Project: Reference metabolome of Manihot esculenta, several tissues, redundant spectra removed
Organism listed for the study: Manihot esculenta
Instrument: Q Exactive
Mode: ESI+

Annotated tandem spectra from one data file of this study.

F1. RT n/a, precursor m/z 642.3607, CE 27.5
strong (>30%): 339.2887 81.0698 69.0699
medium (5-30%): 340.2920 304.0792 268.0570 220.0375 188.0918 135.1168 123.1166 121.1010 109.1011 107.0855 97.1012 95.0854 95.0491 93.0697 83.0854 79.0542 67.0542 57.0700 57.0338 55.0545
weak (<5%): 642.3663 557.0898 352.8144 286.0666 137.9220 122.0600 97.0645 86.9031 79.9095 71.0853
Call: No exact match. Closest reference: LPE 18:1 ([M+H]+ 480.3085), shifted by +162.0528 (+C6H10O5). (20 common, 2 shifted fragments) Likely C29H56NO12P, observed as [M+H]+. The formula is firmer than the structure.
Peaks: 642.3663 = C29H57NO12P+ (precursor); 339.2887 = C21H39O3+; 304.0792 = C8H19NO9P+; 135.1168 = C10H15+; 123.1166 = C9H15+; 121.1010 = C9H13+; 109.1011 = C8H13+; 107.0855 = C8H11+; 97.1012 = C7H13+; 97.0645 = C6H9O+; 95.0854 = C7H11+; 93.0697 = C7H9+; 83.0854 = C6H11+; 81.0698 = C6H9+; 79.0542 = C6H7+; 71.0853 = C5H11+; 69.0699 = C5H9+; 67.0542 = C5H7+; 57.0700 = C4H9+; 57.0338 = C3H5O+; 55.0545 = C4H7+

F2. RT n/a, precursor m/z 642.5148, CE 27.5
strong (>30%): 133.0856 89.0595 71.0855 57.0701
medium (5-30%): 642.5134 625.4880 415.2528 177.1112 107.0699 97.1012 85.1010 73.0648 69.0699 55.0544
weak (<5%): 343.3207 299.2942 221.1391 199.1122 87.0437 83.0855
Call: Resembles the [M+NH4]+ spectrum of Polidocanol (CCCCCCCCCCCCOCCOCCOCCOCCOCCOCCOCCOCCOCCO, m/z 600.4681); the precursor differs by +C3H6. (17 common, 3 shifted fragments) So [M+NH4]+ of C33H68O10. Suggests C3H6 more (longer chain). Treat the relationship as a lead only.
Peaks: 642.5134 = C33H72NO10+ (precursor); 625.4880 = C33H69O10+ (NH3 lost); 415.2528 = C18H39O10+; 343.3207 = C21H43O3+; 299.2942 = C19H39O2+; 177.1112 = C8H17O4+; 133.0856 = C6H13O3+; 107.0699 = C4H11O3+; 97.1012 = C7H13+; 89.0595 = C4H9O2+; 87.0437 = C4H7O2+; 85.1010 = C6H13+; 83.0855 = C6H11+; 73.0648 = C4H9O+; 71.0855 = C5H11+; 69.0699 = C5H9+; 57.0701 = C4H9+; 55.0544 = C4H7+

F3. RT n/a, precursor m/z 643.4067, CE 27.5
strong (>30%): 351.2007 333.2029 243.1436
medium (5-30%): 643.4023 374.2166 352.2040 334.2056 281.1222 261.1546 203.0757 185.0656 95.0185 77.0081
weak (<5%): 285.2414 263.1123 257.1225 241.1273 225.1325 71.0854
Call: No confident match or formula.

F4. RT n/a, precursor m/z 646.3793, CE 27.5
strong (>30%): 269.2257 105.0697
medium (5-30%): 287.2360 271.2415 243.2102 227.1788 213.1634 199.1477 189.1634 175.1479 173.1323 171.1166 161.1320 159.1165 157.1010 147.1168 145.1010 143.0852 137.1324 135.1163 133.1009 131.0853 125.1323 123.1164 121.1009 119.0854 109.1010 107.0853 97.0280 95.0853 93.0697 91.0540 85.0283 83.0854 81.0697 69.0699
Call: Likely formula C32H52O12 ([M+NH4]+, ion C32H56NO12+).
Peaks: 287.2360 = C20H31O+; 271.2415 = C20H31+; 269.2257 = C20H29+; 243.2102 = C18H27+; 227.1788 = C17H23+; 213.1634 = C16H21+; 199.1477 = C15H19+; 189.1634 = C14H21+; 175.1479 = C13H19+; 173.1323 = C13H17+; 171.1166 = C13H15+; 161.1320 = C12H17+; 159.1165 = C12H15+; 157.1010 = C12H13+; 147.1168 = C11H15+; 145.1010 = C11H13+; 143.0852 = C11H11+; 137.1324 = C10H17+; 135.1163 = C10H15+; 133.1009 = C10H13+; 131.0853 = C10H11+; 125.1323 = C9H17+; 123.1164 = C9H15+; 121.1009 = C9H13+; 119.0854 = C9H11+; 109.1010 = C8H13+; 107.0853 = C8H11+; 105.0697 = C8H9+; 97.0280 = C5H5O2+; 95.0853 = C7H11+; 93.0697 = C7H9+; 91.0540 = C7H7+; 85.0283 = C4H5O2+; 83.0854 = C6H11+; 81.0697 = C6H9+; 69.0699 = C5H9+

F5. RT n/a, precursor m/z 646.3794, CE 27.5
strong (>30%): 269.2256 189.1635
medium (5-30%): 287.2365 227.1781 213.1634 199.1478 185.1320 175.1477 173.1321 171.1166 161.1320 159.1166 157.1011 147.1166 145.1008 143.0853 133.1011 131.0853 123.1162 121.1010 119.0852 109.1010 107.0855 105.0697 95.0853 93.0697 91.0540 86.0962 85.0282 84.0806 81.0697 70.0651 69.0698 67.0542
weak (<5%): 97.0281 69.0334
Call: Likely formula C32H52O12 ([M+NH4]+, ion C32H56NO12+).
Peaks: 287.2365 = C20H31O+; 269.2256 = C20H29+; 227.1781 = C17H23+; 213.1634 = C16H21+; 199.1478 = C15H19+; 189.1635 = C14H21+; 185.1320 = C14H17+; 175.1477 = C13H19+; 173.1321 = C13H17+; 171.1166 = C13H15+; 161.1320 = C12H17+; 159.1166 = C12H15+; 157.1011 = C12H13+; 147.1166 = C11H15+; 145.1008 = C11H13+; 143.0853 = C11H11+; 133.1011 = C10H13+; 131.0853 = C10H11+; 123.1162 = C9H15+; 121.1010 = C9H13+; 119.0852 = C9H11+; 109.1010 = C8H13+; 107.0855 = C8H11+; 105.0697 = C8H9+; 97.0281 = C5H5O2+; 95.0853 = C7H11+; 93.0697 = C7H9+; 91.0540 = C7H7+; 85.0282 = C4H5O2+; 81.0697 = C6H9+; 69.0698 = C5H9+; 69.0334 = C4H5O+; 67.0542 = C5H7+

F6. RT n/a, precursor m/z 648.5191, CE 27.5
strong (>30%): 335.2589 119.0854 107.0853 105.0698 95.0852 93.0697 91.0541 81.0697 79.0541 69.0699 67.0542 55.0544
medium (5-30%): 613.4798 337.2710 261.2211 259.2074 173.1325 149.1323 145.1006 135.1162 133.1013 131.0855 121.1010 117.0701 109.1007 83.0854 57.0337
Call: Composition C39H70NO6+; not identified further.
Peaks: 613.4798 = C39H65O5+ (H2O + NH3 lost); 335.2589 = C24H33N+•; 261.2211 = C18H29O+; 173.1325 = C13H17+; 149.1323 = C11H17+; 145.1006 = C11H13+; 135.1162 = C10H15+; 133.1013 = C10H13+; 131.0855 = C10H11+; 121.1010 = C9H13+; 119.0854 = C9H11+; 117.0701 = C9H9+; 109.1007 = C8H13+; 107.0853 = C8H11+; 105.0698 = C8H9+; 95.0852 = C7H11+; 93.0697 = C7H9+; 91.0541 = C7H7+; 83.0854 = C6H11+; 81.0697 = C6H9+; 79.0541 = C6H7+; 69.0699 = C5H9+; 67.0542 = C5H7+; 57.0337 = C3H5O+; 55.0544 = C4H7+

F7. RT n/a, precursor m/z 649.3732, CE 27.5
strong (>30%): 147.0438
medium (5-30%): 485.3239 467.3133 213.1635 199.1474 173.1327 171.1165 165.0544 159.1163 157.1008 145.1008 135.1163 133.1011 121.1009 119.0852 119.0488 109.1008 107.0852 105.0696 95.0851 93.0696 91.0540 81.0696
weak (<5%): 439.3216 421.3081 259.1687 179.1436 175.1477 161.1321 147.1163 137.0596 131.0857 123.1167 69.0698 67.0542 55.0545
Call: Likely formula C39H52O8 ([M+H]+, ion C39H53O8+).
Peaks: 485.3239 = C30H45O5+ (C9H8O3 lost); 467.3133 = C30H43O4+ (C9H10O4 lost); 213.1635 = C16H21+; 199.1474 = C15H19+; 173.1327 = C13H17+; 171.1165 = C13H15+; 165.0544 = C9H9O3+; 159.1163 = C12H15+; 157.1008 = C12H13+; 147.1163 = C11H15+; 147.0438 = C9H7O2+; 145.1008 = C11H13+; 135.1163 = C10H15+; 133.1011 = C10H13+; 121.1009 = C9H13+; 119.0852 = C9H11+; 119.0488 = C8H7O+; 109.1008 = C8H13+; 107.0852 = C8H11+; 105.0696 = C8H9+; 95.0851 = C7H11+; 93.0696 = C7H9+; 91.0540 = C7H7+; 81.0696 = C6H9+

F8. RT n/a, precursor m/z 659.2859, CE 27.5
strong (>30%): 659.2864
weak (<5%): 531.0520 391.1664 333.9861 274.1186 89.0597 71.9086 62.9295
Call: No annotation.

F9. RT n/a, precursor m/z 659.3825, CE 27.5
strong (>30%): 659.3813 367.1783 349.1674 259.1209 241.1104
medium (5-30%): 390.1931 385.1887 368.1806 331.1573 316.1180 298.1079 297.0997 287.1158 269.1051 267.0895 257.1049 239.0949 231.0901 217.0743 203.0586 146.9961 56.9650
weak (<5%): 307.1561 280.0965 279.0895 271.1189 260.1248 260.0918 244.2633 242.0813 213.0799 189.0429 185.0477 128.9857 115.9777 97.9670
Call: No confident match or formula.

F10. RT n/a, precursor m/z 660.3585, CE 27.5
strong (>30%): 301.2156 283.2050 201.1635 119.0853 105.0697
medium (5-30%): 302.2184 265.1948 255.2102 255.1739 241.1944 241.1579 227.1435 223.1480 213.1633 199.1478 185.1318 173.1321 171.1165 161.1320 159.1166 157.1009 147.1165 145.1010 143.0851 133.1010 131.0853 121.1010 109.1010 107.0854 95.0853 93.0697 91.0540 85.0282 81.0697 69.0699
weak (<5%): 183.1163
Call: Likely formula C32H50O13 ([M+NH4]+, ion C32H54NO13+).
Peaks: 301.2156 = C20H29O2+; 283.2050 = C20H27O+; 265.1948 = C20H25+; 255.2102 = C19H27+; 255.1739 = C18H23O+; 241.1944 = C18H25+; 241.1579 = C17H21O+; 227.1435 = C16H19O+; 223.1480 = C17H19+; 213.1633 = C16H21+; 201.1635 = C15H21+; 199.1478 = C15H19+; 185.1318 = C14H17+; 183.1163 = C14H15+; 173.1321 = C13H17+; 171.1165 = C13H15+; 161.1320 = C12H17+; 159.1166 = C12H15+; 157.1009 = C12H13+; 147.1165 = C11H15+; 145.1010 = C11H13+; 143.0851 = C11H11+; 133.1010 = C10H13+; 131.0853 = C10H11+; 121.1010 = C9H13+; 119.0853 = C9H11+; 109.1010 = C8H13+; 107.0854 = C8H11+; 105.0697 = C8H9+; 95.0853 = C7H11+; 93.0697 = C7H9+; 91.0540 = C7H7+; 85.0282 = C4H5O2+; 81.0697 = C6H9+; 69.0699 = C5H9+

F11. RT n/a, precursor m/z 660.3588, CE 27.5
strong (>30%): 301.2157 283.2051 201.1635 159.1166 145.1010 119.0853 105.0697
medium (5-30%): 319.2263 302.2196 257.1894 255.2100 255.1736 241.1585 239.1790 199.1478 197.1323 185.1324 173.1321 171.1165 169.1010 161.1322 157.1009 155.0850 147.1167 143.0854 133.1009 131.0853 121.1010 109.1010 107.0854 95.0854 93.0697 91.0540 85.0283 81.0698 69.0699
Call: Likely formula C32H50O13 ([M+NH4]+, ion C32H54NO13+).
Peaks: 319.2263 = C20H31O3+; 301.2157 = C20H29O2+; 283.2051 = C20H27O+; 257.1894 = C18H25O+; 255.2100 = C19H27+; 255.1736 = C18H23O+; 241.1585 = C17H21O+; 239.1790 = C18H23+; 201.1635 = C15H21+; 199.1478 = C15H19+; 197.1323 = C15H17+; 185.1324 = C14H17+; 173.1321 = C13H17+; 171.1165 = C13H15+; 169.1010 = C13H13+; 161.1322 = C12H17+; 159.1166 = C12H15+; 157.1009 = C12H13+; 155.0850 = C12H11+; 147.1167 = C11H15+; 145.1010 = C11H13+; 143.0854 = C11H11+; 133.1009 = C10H13+; 131.0853 = C10H11+; 121.1010 = C9H13+; 119.0853 = C9H11+; 109.1010 = C8H13+; 107.0854 = C8H11+; 105.0697 = C8H9+; 95.0854 = C7H11+; 93.0697 = C7H9+; 91.0540 = C7H7+; 85.0283 = C4H5O2+; 81.0698 = C6H9+; 69.0699 = C5H9+

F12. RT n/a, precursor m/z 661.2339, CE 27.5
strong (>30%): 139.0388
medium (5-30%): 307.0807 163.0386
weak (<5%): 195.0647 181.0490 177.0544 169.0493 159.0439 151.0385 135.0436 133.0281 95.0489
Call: Formula C29H40O17 ([M+H]+), rings plus double bonds: 10. No structure assigned.
Peaks: 307.0807 = C15H15O7+; 181.0490 = C9H9O4+; 163.0386 = C9H7O3+; 151.0385 = C8H7O3+; 139.0388 = C7H7O3+

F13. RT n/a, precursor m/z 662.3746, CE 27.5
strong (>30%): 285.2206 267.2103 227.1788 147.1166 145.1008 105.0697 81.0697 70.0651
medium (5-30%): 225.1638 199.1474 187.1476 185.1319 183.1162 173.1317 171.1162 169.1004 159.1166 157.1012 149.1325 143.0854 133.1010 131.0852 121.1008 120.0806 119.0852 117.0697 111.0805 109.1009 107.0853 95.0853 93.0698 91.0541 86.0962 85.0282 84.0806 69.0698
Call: Composition C32H56NO13+; not identified further.
Peaks: 285.2206 = C20H29O+; 267.2103 = C20H27+; 227.1788 = C17H23+; 225.1638 = C17H21+; 199.1474 = C15H19+; 187.1476 = C14H19+; 185.1319 = C14H17+; 183.1162 = C14H15+; 173.1317 = C13H17+; 171.1162 = C13H15+; 169.1004 = C13H13+; 159.1166 = C12H15+; 157.1012 = C12H13+; 149.1325 = C11H17+; 147.1166 = C11H15+; 145.1008 = C11H13+; 143.0854 = C11H11+; 133.1010 = C10H13+; 131.0852 = C10H11+; 121.1008 = C9H13+; 119.0852 = C9H11+; 117.0697 = C9H9+; 111.0805 = C7H11O+; 109.1009 = C8H13+; 107.0853 = C8H11+; 105.0697 = C8H9+; 95.0853 = C7H11+; 93.0698 = C7H9+; 91.0541 = C7H7+; 85.0282 = C4H5O2+; 81.0697 = C6H9+; 69.0698 = C5H9+

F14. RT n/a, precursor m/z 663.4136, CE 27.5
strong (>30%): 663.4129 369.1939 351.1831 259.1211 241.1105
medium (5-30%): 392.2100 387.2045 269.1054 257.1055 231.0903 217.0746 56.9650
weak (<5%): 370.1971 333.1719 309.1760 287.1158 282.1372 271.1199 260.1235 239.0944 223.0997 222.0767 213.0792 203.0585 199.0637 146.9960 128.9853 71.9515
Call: No annotation.

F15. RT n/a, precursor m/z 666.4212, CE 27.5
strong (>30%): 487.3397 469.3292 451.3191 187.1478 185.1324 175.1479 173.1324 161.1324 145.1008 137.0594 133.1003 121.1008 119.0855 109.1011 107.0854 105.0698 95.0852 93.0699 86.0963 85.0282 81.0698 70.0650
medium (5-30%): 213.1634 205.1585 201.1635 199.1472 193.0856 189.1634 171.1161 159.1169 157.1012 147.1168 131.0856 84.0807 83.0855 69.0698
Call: Composition C36H60NO10+; not identified further. Class: Prenol lipids.
Peaks: 487.3397 = C30H47O5+ (C6H13NO5 lost); 469.3292 = C30H45O4+ (C6H15NO6 lost); 213.1634 = C16H21+; 205.1585 = C14H21O+; 201.1635 = C15H21+; 199.1472 = C15H19+; 193.0856 = C11H13O3+; 189.1634 = C14H21+; 187.1478 = C14H19+; 185.1324 = C14H17+; 175.1479 = C13H19+; 173.1324 = C13H17+; 171.1161 = C13H15+; 161.1324 = C12H17+; 159.1169 = C12H15+; 157.1012 = C12H13+; 147.1168 = C11H15+; 145.1008 = C11H13+; 137.0594 = C8H9O2+; 133.1003 = C10H13+; 131.0856 = C10H11+; 121.1008 = C9H13+; 119.0855 = C9H11+; 109.1011 = C8H13+; 107.0854 = C8H11+; 105.0698 = C8H9+; 95.0852 = C7H11+; 93.0699 = C7H9+; 85.0282 = C4H5O2+; 83.0855 = C6H11+; 81.0698 = C6H9+; 69.0698 = C5H9+

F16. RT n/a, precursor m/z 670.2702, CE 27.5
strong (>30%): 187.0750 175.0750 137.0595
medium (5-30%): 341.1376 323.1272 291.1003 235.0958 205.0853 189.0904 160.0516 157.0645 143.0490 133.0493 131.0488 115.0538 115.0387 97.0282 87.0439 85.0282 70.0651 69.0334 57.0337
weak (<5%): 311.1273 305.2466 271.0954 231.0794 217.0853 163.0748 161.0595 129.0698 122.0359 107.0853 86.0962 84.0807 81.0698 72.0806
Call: Composition C31H44NO15+; not identified further. Class: Lignan glycosides.
Peaks: 341.1376 = C20H21O5+; 323.1272 = C20H19O4+; 311.1273 = C19H19O4+; 291.1003 = C19H15O3+; 235.0958 = C13H15O4+; 205.0853 = C12H13O3+; 189.0904 = C12H13O2+; 187.0750 = C12H11O2+; 175.0750 = C11H11O2+; 163.0748 = C10H11O2+; 161.0595 = C10H9O2+; 160.0516 = C10H8O2+•; 157.0645 = C11H9O+; 143.0490 = C10H7O+; 137.0595 = C8H9O2+; 133.0493 = C5H9O4+; 131.0488 = C9H7O+; 129.0698 = C10H9+; 115.0538 = C9H7+; 115.0387 = C5H7O3+; 97.0282 = C5H5O2+; 87.0439 = C4H7O2+; 85.0282 = C4H5O2+; 81.0698 = C6H9+; 69.0334 = C4H5O+; 57.0337 = C3H5O+

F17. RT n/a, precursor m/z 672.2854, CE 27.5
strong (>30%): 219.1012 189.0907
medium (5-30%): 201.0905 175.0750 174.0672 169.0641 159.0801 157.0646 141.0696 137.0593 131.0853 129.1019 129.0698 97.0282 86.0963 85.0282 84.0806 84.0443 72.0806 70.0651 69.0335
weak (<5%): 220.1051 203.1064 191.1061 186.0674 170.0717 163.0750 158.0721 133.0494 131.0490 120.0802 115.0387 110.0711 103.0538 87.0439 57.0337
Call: Likely formula C31H42O15 ([M+NH4]+, ion C31H46NO15+). Class: Lignan glycosides.
Peaks: 219.1012 = C13H15O3+; 203.1064 = C13H15O2+; 201.0905 = C13H13O2+; 189.0907 = C12H13O2+; 175.0750 = C11H11O2+; 174.0672 = C11H10O2+•; 169.0641 = C12H9O+; 159.0801 = C11H11O+; 157.0646 = C11H9O+; 141.0696 = C11H9+; 137.0593 = C8H9O2+; 131.0853 = C10H11+; 129.0698 = C10H9+; 115.0387 = C5H7O3+; 97.0282 = C5H5O2+; 87.0439 = C4H7O2+; 85.0282 = C4H5O2+; 69.0335 = C4H5O+; 57.0337 = C3H5O+
Structure candidates for C31H42O15 [M+NH4]+, most likely first: 6% COc1cc(C2c3cc(O)c(OC)cc3CC(CO)C2COC2OC(CO)C(O)C(O)C2OC2OCC(O)(CO)C2O)ccc1O; 5% COc1cc(C2c3cc(O)c(OC)cc3CC(CO)C2COC2OC(COC3OCC(O)(CO)C3O)C(O)C(O)C2O)ccc1O (in silico); 89% none of these

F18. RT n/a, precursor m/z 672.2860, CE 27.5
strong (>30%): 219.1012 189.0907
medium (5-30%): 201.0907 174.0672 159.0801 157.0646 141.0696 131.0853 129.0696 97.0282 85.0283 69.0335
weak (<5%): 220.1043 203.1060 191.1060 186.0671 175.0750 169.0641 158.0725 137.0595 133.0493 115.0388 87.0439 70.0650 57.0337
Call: Likely formula C31H42O15 ([M+NH4]+, ion C31H46NO15+). Class: Lignan glycosides.
Peaks: 219.1012 = C13H15O3+; 201.0907 = C13H13O2+; 189.0907 = C12H13O2+; 175.0750 = C11H11O2+; 174.0672 = C11H10O2+•; 159.0801 = C11H11O+; 157.0646 = C11H9O+; 141.0696 = C11H9+; 137.0595 = C8H9O2+; 131.0853 = C10H11+; 129.0696 = C10H9+; 115.0388 = C5H7O3+; 97.0282 = C5H5O2+; 87.0439 = C4H7O2+; 85.0283 = C4H5O2+; 69.0335 = C4H5O+
Structure candidates for C31H42O15 [M+NH4]+, most likely first: 6% COc1cc(C2c3cc(O)c(OC)cc3CC(CO)C2COC2OC(CO)C(O)C(O)C2OC2OCC(O)(CO)C2O)ccc1O; 5% COc1cc(C2c3cc(O)c(OC)cc3CC(CO)C2COC2OC(COC3OCC(O)(CO)C3O)C(O)C(O)C2O)ccc1O (in silico); 89% none of these
